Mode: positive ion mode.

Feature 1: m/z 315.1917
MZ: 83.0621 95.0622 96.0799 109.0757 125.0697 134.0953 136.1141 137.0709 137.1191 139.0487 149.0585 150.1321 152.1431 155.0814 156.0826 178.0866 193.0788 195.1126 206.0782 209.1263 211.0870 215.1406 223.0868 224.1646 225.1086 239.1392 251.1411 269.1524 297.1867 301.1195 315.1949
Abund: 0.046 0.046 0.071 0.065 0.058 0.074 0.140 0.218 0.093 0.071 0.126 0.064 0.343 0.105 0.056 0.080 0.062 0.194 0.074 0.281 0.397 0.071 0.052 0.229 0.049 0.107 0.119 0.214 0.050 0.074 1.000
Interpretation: Unknown. Retention time: 2.8 min.

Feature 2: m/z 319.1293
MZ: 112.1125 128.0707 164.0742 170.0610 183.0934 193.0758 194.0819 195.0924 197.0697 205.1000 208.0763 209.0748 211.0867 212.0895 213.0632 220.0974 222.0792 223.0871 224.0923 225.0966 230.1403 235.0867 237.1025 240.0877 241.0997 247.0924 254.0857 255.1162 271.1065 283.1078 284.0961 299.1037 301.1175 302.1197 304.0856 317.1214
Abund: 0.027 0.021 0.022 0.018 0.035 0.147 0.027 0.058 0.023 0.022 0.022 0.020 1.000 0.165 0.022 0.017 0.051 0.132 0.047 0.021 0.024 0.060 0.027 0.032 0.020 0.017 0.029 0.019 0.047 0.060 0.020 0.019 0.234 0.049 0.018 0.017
assignment: - - - - - [C13H9N2+] - [C13H11N2+] - - - - [C13H11N2O+] - - - - [C14H11N2O+ (loss of C2H8O4)] - - - [C15H11N2O+ (loss of CH8O4)] - - - - - - - [C16H15N2O3+ (loss of 2 H2O)] - - - - - -
Interpretation: C16H19N2O5+; most likely C16H18N2O5 as [M+H]+. No structure assigned. Retention time: 3.0 min.

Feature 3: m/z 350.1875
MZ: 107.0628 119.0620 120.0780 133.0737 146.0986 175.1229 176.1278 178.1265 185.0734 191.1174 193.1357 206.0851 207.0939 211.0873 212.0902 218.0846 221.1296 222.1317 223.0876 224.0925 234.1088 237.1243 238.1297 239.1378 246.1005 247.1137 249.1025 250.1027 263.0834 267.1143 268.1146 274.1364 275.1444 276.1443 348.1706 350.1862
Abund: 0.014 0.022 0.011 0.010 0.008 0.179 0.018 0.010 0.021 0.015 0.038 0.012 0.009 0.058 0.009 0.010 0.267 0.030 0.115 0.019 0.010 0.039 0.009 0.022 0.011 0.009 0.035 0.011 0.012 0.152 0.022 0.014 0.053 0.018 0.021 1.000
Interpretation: No annotation. Retention time: 4.2 min.

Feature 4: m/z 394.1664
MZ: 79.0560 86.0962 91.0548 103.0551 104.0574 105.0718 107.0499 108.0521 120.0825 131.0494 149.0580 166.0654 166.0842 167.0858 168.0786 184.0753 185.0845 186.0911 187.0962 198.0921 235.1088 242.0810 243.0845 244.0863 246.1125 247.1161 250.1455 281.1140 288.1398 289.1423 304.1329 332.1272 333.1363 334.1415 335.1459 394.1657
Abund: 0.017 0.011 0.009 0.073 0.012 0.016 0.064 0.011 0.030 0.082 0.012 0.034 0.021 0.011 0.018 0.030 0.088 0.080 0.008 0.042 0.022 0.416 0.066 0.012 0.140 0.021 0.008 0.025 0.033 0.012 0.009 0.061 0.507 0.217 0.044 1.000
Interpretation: No annotation. Retention time: 3.6 min.

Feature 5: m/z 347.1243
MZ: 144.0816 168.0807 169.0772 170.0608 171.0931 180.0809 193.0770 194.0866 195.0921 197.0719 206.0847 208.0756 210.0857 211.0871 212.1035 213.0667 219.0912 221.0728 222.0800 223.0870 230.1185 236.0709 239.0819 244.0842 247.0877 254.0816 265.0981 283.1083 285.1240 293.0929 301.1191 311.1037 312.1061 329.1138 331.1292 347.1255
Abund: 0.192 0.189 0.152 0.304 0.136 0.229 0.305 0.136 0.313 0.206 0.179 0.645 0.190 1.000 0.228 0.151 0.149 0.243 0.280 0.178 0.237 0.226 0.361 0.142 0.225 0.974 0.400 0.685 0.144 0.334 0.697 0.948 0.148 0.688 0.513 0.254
assignment: [C10H10N+] [C12H10N+] [C11H9N2+] [C11H8NO+] [C11H11N2+] [C13H10N+] [C13H9N2+] - [C13H11N2+] [C12H9N2O+] [C14H10N2+•] [C14H10NO+] - [C13H11N2O+] - [C12H9N2O2+] - - [C14H10N2O+•] [C14H11N2O+] [C14H16NO2+] [C15H10NO2+] [C14H11N2O2+] [C13H12N2O3+•] [C16H11N2O+] [C15H12NO3+ (loss of C2H7NO3)] [C16H13N2O2+ (loss of CH6O4)] [C16H15N2O3+ (loss of CH2O2 + H2O)] [C16H17N2O3+ (loss of CH2O3)] [C17H13N2O3+ (loss of 3 H2O)] [C16H17N2O4+ (loss of CH2O2)] [C17H15N2O4+ (loss of 2 H2O)] - [C17H17N2O5+ (loss of H2O)] - [precursor]
Interpretation: C17H19N2O6+; most likely C17H18N2O6 as [M+H]+. No structure assigned. Retention time: 2.9 min.

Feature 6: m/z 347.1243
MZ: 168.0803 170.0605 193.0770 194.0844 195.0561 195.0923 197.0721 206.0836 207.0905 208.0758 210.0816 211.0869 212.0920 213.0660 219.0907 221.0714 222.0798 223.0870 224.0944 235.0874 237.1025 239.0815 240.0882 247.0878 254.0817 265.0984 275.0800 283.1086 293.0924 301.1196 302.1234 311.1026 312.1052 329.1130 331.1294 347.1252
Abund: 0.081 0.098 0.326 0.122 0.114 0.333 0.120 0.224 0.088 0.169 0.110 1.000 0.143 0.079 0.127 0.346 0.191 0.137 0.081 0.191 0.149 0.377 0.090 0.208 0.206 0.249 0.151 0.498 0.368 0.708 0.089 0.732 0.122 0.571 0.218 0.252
assignment: [C12H10N+] [C11H8NO+] [C13H9N2+] [C13H10N2+•] [C12H7N2O+] [C13H11N2+] [C12H9N2O+] [C14H10N2+•] - [C14H10NO+] - [C13H11N2O+] - [C12H9N2O2+] - [C14H9N2O+] [C14H10N2O+•] [C14H11N2O+] - [C15H11N2O+] [C15H13N2O+] [C14H11N2O2+] [C11H14NO5+] [C16H11N2O+] [C15H12NO3+ (loss of C2H7NO3)] [C16H13N2O2+ (loss of CH6O4)] [C14H13NO5+•] [C16H15N2O3+ (loss of CH2O2 + H2O)] [C17H13N2O3+ (loss of 3 H2O)] [C16H17N2O4+ (loss of CH2O2)] - [C17H15N2O4+ (loss of 2 H2O)] - - - [precursor]
Interpretation: The ion is C17H19N2O6+. Retention time: 2.5 min.

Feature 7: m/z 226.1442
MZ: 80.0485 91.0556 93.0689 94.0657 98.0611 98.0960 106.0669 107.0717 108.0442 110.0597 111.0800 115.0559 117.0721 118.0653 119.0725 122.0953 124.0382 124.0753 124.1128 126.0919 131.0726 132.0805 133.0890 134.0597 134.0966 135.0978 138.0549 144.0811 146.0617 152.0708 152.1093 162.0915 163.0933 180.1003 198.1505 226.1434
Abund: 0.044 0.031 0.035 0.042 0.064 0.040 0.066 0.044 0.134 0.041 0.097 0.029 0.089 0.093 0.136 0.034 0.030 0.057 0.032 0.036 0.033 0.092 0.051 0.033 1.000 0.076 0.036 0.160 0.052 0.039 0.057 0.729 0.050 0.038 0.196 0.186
assignment: - - - [C6H8N+] [C5H8NO+] [C6H12N+] - - [C6H6NO+] [C6H8NO+] [C7H11O+] - - [C8H8N+] [C8H9N+•] - - [C7H10NO+] - - - [C9H10N+ (loss of C3H10O3)] - - [C9H12N+ (loss of C3H8O3)] - - [C10H10N+ (loss of C2H10O3)] - - - [C10H12NO+ (loss of C2H8O2)] - - - [precursor]
Interpretation: The ion is C12H20NO3+. Retention time: 3.8 min.

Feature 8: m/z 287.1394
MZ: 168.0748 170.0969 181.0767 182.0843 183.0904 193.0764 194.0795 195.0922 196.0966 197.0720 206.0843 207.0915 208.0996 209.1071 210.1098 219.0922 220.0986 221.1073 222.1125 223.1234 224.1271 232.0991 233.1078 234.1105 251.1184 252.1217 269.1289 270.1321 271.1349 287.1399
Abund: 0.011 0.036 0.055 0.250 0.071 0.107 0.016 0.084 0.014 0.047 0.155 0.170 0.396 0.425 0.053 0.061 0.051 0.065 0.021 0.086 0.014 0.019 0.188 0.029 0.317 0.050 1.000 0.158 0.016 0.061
assignment: - - [C12H9N2+] [C12H10N2+•] - [C13H9N2+ (loss of C3H10O3)] - [C13H11N2+ (loss of C3H8O3)] - [C12H9N2O+ (loss of C4H10O2)] [C14H10N2+•] [C14H11N2+ (loss of C2H8O3)] [C14H12N2+•] [C14H13N2+ (loss of C2H6O3)] - [C15H11N2+ (loss of CH8O3)] - [C15H13N2+ (loss of CH6O3)] - [C15H15N2+ (loss of CH2O2 + H2O)] - - [C16H13N2+ (loss of 3 H2O)] - [C16H15N2O+ (loss of 2 H2O)] - [C16H17N2O2+ (loss of H2O)] - - [precursor]
Interpretation: The ion is C16H19N2O3+. Likely class: Harmala alkaloids. Retention time: 3.2 min.

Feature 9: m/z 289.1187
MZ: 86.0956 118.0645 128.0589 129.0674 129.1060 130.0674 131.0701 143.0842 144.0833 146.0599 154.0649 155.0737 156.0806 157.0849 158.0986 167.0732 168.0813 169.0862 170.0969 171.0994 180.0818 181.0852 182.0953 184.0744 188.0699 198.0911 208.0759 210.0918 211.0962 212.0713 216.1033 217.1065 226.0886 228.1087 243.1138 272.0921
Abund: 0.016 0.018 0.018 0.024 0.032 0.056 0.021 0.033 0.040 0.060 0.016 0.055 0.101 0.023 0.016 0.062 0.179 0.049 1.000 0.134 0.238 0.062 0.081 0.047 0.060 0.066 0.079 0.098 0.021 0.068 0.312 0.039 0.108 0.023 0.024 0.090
assignment: - - - - - - - - - [C9H8NO+] - - [C11H10N+] - - - [C12H10N+] - [C12H12N+] - [C13H10N+] - - - - [C13H12NO+ (loss of C2H5NO3)] [C14H10NO+ (loss of CH7NO3)] [C14H12NO+ (loss of CH5NO3)] - [C13H10NO2+ (loss of C2H7NO2)] [C13H14NO2+ (loss of C2H3NO2)] - - - - [C15H14NO4+ (loss of NH3)]
Interpretation: C15H17N2O4+; most likely C15H16N2O4 as [M+H]+. No structure assigned. Retention time: 2.7 min.
Possible structures for C15H16N2O4 [M+H]+ (probability): O=C(O)CCC1NC(C(=O)O)Cc2c1[nH]c1ccccc21 49%; O=C(O)CCC1(C(=O)O)NCCc2c1[nH]c1ccccc21 9%; not listed 42%

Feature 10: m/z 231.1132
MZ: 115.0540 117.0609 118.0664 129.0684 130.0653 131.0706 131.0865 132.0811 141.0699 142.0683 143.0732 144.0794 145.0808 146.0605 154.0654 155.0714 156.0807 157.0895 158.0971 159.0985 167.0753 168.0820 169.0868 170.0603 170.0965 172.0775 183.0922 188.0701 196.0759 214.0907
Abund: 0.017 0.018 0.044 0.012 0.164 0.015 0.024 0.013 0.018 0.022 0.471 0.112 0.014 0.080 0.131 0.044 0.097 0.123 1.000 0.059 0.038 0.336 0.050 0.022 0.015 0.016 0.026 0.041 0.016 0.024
assignment: - - [C8H8N+] - [C9H8N+ indolylmethyl (quinolinium)] - - - - - [C10H9N+•] - - [C9H8NO+ (loss of C4H7NO)] [C11H8N+ (loss of C2H7NO2)] - [C11H10N+ (loss of C2H5NO2)] [C11H11N+•] [C11H12N+ (loss of C2H3NO2)] - - [C12H10N+ (loss of CH5NO2)] - - [C12H12N+ (loss of CH3NO2)] - - - [C13H10NO+ (loss of H2O + NH3)] -
Interpretation: Putatively Tetrahydroharman-3-carboxylic acid (C13H14N2O2, [M+H]+): CC1NC(C(=O)O)Cc2c1[nH]c1ccccc21. Compound class: Alkaloids and derivatives / Harmala alkaloids. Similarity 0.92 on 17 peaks. Retention time: 2.7 min.

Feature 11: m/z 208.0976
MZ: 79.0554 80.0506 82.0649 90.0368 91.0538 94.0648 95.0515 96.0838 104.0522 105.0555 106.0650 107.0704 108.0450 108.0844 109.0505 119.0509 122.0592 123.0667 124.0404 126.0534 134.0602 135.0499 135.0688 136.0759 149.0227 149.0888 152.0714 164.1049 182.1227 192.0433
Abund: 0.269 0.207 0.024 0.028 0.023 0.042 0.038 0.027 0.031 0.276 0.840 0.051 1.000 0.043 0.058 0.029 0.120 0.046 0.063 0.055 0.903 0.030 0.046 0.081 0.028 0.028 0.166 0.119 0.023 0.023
assignment: [C6H7+] [C5H6N+] - - - [C6H8N+] - - - [C4H9O3+] [C7H8N+] - [C6H6NO+] - - - - - [C6H6NO2+ (loss of C5H8O)] - [C8H8NO+ (loss of C3H6O2)] - - [C8H10NO+ (loss of C3H4O2)] - - [C8H10NO2+ (loss of C3H4O)] - - -
Interpretation: The ion is C11H14NO3+. Retention time: 3.7 min.

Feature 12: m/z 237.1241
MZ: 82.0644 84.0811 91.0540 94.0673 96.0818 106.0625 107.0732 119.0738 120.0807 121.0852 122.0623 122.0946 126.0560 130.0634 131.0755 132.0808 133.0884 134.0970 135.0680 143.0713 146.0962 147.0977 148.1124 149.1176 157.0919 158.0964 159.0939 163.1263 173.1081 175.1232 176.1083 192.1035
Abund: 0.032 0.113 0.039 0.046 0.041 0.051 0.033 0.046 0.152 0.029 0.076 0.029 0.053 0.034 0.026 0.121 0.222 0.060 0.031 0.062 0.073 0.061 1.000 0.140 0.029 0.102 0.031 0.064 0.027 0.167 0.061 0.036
assignment: - [C5H10N+] - - [C6H10N+] - - - [C8H10N+] - - - [C6H8NO2+] - - [C9H10N+] - [C9H12N+] - [C7H11O3+ (loss of C5H6N2)] [C10H12N+ (loss of C2H5NO3)] - [C10H14N+ (loss of C2H3NO3)] - - [C11H12N+ (loss of CH5NO3)] - - - [C11H15N2+ (loss of CH2O3)] [C11H14NO+ (loss of CH3NO2)] -
Interpretation: The ion is C12H17N2O3+. Retention time: 3.5 min.

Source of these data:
Source given for the study: food metagenome
MS platform: maXis
Preparation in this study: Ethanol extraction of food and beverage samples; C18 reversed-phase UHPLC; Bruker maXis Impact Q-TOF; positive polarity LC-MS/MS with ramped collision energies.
Extract: ethanol
Method: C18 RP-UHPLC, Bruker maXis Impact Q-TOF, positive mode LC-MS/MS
Material: food and beverage
Project: Global Foodomics dataset 3500
Keywords: food
